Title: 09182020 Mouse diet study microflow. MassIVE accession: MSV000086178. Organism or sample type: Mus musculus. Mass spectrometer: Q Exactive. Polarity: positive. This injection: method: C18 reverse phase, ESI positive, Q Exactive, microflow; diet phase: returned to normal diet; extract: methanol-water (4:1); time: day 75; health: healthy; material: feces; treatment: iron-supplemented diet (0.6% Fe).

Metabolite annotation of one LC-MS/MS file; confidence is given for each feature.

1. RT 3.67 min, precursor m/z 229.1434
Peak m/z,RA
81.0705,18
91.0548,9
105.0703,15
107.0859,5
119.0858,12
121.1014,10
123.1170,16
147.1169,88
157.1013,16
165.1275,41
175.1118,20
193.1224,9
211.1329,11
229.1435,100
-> Tentative: FA 12:2;O2 (C12H20O4, [M+H]+). Class: fatty acid.

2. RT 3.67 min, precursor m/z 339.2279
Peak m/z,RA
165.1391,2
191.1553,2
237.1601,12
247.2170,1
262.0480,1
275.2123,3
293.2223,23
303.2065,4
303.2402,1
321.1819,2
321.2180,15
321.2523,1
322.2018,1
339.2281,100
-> C18H31N2O4+; most likely C18H30N2O4 as [M+H]+. No structure assigned. Estimated probability 0.86.

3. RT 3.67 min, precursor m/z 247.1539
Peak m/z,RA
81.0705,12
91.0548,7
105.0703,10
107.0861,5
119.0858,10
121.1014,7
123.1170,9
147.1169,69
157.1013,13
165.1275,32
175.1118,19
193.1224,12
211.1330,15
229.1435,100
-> Assigned ions: 229.1435 C12H21O4+, 147.1169 C11H15+. C12H23O5+; most likely C12H22O5 as [M+H]+. No structure assigned. Estimated probability 1.00.
Candidates for C12H22O5 [M+H]+, with the chance of each: 3-hydroxydodecanedioic acid, O=C(O)CCCCCCCCC(O)CC(=O)O, p=43%; 6-hydroxydodecanedioic acid, O=C(O)CCCCCC(O)CCCCC(=O)O, p=8%; 5-hydroxydodecanedioic acid, O=C(O)CCCCCCC(O)CCCC(=O)O, p=5%; not listed, p=44%

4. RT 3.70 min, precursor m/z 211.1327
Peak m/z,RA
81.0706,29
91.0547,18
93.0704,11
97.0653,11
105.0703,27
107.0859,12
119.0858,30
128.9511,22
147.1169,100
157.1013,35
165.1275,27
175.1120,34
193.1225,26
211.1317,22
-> The ion is C12H19O3+. May be an in-source fragment. Estimated probability 1.00. Co-elutes with 3, which gives this ion as a fragment: possibly formed in the source.

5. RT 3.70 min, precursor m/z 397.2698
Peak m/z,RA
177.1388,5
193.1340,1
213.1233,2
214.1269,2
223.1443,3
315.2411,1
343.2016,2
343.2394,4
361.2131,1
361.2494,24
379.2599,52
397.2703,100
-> Fragments: 379.2599 C21H35N2O4+, 361.2494 C21H33N2O3+, 343.2394 C21H31N2O2+, 223.1443 C12H19N2O2+, 177.1388 C11H17N2+. The ion is C21H37N2O5+. Estimated probability 0.93.

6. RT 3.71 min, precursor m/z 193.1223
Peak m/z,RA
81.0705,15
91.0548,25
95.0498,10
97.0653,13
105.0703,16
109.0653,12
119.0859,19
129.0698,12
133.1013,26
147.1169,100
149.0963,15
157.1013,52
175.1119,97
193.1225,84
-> Fragments: 175.1119 C12H15O+, 157.1013 C12H13+, 147.1169 C11H15+, 119.0859 C9H11+, 105.0703 C8H9+, 91.0548 C7H7+. The ion is C12H17O2+. Estimated probability 1.00.

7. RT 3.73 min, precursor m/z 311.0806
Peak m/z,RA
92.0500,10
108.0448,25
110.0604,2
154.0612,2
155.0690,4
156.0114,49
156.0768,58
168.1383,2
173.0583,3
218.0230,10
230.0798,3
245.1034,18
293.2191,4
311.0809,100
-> Putatively Sulfadimethoxine (C12H14N4O4S, [M+H]+): COc1cc(NS(=O)(=O)c2ccc(N)cc2)nc(OC)n1

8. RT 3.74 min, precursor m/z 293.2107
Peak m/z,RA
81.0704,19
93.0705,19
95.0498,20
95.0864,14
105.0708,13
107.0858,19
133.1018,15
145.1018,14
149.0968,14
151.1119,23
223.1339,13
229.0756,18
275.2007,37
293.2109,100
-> The ion is C18H29O3+. Class: Fatty Acyls. Estimated probability 1.00.

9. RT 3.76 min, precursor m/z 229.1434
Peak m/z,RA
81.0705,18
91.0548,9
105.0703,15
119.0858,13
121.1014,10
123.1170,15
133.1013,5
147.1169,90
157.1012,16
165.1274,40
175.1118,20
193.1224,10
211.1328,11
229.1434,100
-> Fragment formulas: 175.1118 C12H15O+, 165.1274 C11H17O+, 147.1169 C11H15+, 81.0705 C6H9+. Tentative: FA 12:2;O2 (C12H20O4, [M+H]+). Class: fatty acid.

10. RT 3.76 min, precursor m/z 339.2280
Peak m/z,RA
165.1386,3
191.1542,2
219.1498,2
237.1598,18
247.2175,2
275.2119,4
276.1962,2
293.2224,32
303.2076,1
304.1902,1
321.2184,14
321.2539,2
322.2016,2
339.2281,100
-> C18H31N2O4+; most likely C18H30N2O4 as [M+H]+. No structure assigned. Estimated probability 0.86.

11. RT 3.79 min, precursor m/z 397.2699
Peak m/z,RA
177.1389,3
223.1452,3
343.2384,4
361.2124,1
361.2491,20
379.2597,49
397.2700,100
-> The ion is C21H37N2O5+. Estimated probability 0.93.

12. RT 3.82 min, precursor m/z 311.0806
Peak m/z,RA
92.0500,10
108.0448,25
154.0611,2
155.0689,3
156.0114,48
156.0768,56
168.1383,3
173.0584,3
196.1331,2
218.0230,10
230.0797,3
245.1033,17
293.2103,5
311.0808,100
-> Fragments: 156.0768 C6H10N3O2+, 156.0114 C6H6NO2S+. Sulfadimethoxine, C12H14N4O4S, [M+H]+, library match (level 2). SMILES COc1cc(NS(=O)(=O)c2ccc(N)cc2)nc(OC)n1

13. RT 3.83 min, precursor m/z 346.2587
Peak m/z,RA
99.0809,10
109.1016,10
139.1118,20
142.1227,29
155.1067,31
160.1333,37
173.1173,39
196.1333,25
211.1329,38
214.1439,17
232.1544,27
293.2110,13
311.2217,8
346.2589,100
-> C18H36NO5+; most likely C18H35NO5 as [M+H]+. No structure assigned. Estimated probability 0.89.

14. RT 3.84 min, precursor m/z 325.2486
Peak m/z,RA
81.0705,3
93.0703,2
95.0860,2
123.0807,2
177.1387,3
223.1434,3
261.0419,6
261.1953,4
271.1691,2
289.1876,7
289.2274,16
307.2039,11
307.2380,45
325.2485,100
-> The ion is C18H33N2O3+. Estimated probability 0.97.

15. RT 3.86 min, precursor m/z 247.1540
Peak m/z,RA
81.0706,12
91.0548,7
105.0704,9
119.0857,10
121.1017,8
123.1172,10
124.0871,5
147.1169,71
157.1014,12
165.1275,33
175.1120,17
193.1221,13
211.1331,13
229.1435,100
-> C12H23O5+; most likely C12H22O5 as [M+H]+. No structure assigned. Estimated probability 1.00.
Candidates for C12H22O5 [M+H]+, with the chance of each: 3-hydroxydodecanedioic acid, O=C(O)CCCCCCCCC(O)CC(=O)O, p=43%; 6-hydroxydodecanedioic acid, O=C(O)CCCCCC(O)CCCCC(=O)O, p=8%; 5-hydroxydodecanedioic acid, O=C(O)CCCCCCC(O)CCCC(=O)O, p=5%; not listed, p=44%

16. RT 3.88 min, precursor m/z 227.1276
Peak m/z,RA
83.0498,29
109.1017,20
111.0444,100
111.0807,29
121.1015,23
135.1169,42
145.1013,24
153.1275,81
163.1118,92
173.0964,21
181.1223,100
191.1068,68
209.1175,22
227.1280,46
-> Level 3: related to the [M+H]+ ion of 4-Oxododecanedioic acid, O=C(O)CCCCCCCC(=O)CCC(=O)O, with -H2O (-18.0106 Da). Ion formula C12H19O4+. The formula is firmer than the structure.

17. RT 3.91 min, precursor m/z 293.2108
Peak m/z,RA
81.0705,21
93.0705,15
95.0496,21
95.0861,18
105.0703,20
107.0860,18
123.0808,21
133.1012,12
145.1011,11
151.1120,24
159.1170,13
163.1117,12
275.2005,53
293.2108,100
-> The ion is C18H29O3+. Class: Fatty Acyls. Estimated probability 1.00.

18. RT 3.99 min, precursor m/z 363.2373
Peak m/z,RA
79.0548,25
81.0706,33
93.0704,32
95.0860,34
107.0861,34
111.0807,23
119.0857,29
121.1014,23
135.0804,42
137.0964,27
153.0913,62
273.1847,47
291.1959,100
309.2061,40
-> C18H35O7+; most likely C18H34O7 as [M+H]+. No structure assigned. Estimated probability 0.98.

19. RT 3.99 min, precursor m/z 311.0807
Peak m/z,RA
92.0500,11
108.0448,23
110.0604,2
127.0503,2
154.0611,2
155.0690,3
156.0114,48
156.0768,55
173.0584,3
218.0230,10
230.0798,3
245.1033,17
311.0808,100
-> Main product ions: 245.1033 C12H13N4O2+, 218.0230 C6H8N3O4S+, 156.0768 C6H10N3O2+, 156.0114 C6H6NO2S+, 108.0448 C6H6NO+, 92.0500 C6H6N+. Putatively Sulfadimethoxine (C12H14N4O4S, [M+H]+): c1(OC)nc(NS(=O)(=O)c2ccc(N)cc2)cc(OC)n1. Compound class: Benzenoids > Benzene and substituted derivatives.

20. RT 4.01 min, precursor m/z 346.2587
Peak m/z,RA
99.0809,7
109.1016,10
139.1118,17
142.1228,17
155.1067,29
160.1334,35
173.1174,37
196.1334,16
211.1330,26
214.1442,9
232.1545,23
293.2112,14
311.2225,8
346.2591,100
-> C18H36NO5+; most likely C18H35NO5 as [M+H]+. No structure assigned. Estimated probability 0.89.

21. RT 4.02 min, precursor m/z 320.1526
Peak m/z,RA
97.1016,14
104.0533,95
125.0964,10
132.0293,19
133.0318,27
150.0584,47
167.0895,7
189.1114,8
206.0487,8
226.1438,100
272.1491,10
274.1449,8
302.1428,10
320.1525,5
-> Peaks explained: 226.1438 C12H20NO3+, 104.0533 C4H10NS+. C14H26NO5S+; most likely C14H25NO5S as [M+H]+. No structure assigned. Class: Carboxylic acids and derivatives. Estimated probability 1.00.
Candidates for C14H25NO5S [M+H]+, with the chance of each: CSCCC(NC(=O)CCCCCCCC(=O)O)C(=O)O (in silico), p=22%; not listed, p=78%

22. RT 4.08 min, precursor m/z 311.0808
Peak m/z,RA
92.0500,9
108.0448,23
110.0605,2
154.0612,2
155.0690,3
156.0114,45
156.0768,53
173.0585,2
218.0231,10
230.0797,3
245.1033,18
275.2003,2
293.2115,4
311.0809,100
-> Main product ions: 156.0768 C6H10N3O2+, 156.0114 C6H6NO2S+. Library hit: Sulfadimethoxine; C12H14N4O4S; [M+H]+; c1(OC)cc(NS(=O)(=O)c2ccc(N)cc2)nc(OC)n1.

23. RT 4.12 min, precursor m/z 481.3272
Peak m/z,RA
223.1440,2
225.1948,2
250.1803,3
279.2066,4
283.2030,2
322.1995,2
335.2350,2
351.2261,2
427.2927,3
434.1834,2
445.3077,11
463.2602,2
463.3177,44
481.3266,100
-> Assigned ions: 463.3177 C26H43N2O5+, 445.3077 C26H41N2O4+, 279.2066 C16H27N2O2+. Level 4: C26H45N2O6+.

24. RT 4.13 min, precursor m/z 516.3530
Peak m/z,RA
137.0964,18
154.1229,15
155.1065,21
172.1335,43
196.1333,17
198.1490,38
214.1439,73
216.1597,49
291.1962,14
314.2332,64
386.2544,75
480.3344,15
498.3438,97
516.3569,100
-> Fragment formulas: 498.3438 C27H48NO7+, 386.2544 C20H36NO6+. Ion formula probably C27H50NO8+. Estimated probability 0.88.

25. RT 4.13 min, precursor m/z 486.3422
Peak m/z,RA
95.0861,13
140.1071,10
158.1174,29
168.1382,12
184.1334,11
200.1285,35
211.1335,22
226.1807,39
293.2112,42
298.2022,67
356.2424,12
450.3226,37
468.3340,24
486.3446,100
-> Main product ions: 298.2022 C16H28NO4+, 293.2112 C18H29O3+, 226.1807 C13H24NO2+. Ion formula probably C26H48NO7+. Estimated probability 0.51.

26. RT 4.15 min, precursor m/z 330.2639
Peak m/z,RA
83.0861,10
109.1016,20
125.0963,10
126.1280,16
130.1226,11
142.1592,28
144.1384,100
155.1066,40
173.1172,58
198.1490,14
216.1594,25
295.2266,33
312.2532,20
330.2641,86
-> The ion is C18H36NO4+. Estimated probability 1.00.

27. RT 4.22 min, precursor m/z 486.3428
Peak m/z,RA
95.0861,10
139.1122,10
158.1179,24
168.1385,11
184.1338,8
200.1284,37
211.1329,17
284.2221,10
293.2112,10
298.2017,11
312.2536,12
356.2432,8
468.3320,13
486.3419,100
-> Ion formula probably C26H48NO7+. Estimated probability 0.51.

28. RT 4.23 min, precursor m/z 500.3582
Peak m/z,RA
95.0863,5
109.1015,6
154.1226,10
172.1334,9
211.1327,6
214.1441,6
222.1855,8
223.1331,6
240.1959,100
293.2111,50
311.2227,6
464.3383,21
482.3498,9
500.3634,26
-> Main product ions: 482.3498 C27H48NO6+, 464.3383 C27H46NO5+, 293.2111 C18H29O3+, 240.1959 C14H26NO2+, 172.1334 C9H18NO2+, 154.1226 C9H16NO+. The ion is C27H50NO7+. Estimated probability 0.96.

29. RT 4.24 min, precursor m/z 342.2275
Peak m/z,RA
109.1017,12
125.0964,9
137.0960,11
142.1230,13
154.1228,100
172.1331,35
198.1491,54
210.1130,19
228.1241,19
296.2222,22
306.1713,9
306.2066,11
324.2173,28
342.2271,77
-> Main product ions: 324.2173 C18H30NO4+, 198.1491 C11H20NO2+, 172.1331 C9H18NO2+, 154.1228 C9H16NO+. C18H32NO5+; most likely C18H31NO5 as [M+H]+. No structure assigned. Estimated probability 0.92.

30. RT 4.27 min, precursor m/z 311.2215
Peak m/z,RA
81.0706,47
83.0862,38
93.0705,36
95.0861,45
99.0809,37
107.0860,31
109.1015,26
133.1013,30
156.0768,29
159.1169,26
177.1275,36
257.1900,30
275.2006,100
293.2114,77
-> Peaks explained: 293.2114 C18H29O3+, 275.2006 C18H27O2+, 95.0861 C7H11+, 81.0706 C6H9+. The ion is C18H31O4+. Estimated probability 1.00.

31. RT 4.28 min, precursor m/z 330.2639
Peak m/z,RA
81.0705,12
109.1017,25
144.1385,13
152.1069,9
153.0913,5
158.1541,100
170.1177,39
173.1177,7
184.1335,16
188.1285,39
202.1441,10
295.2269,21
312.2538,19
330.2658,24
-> Fragments: 188.1285 C9H18NO3+, 170.1177 C9H16NO2+, 158.1541 C9H20NO+. C18H36NO4+; most likely C18H35NO4 as [M+H]+. No structure assigned. Estimated probability 0.75.

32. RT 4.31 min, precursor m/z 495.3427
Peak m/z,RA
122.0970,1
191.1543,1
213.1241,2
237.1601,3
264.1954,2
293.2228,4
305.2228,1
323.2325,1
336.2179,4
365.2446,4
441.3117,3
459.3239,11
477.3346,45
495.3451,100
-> Fragment formulas: 477.3346 C27H45N2O5+, 459.3239 C27H43N2O4+, 293.2228 C17H29N2O2+. Formula C27H46N2O6 ([M+H]+), rings plus double bonds: 6. No structure assigned.

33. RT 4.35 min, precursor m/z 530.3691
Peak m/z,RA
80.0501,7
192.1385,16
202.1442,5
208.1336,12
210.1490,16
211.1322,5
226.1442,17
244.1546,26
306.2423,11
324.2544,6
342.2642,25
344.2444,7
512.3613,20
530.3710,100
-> Ion formula probably C28H52NO8+. Estimated probability 0.87.
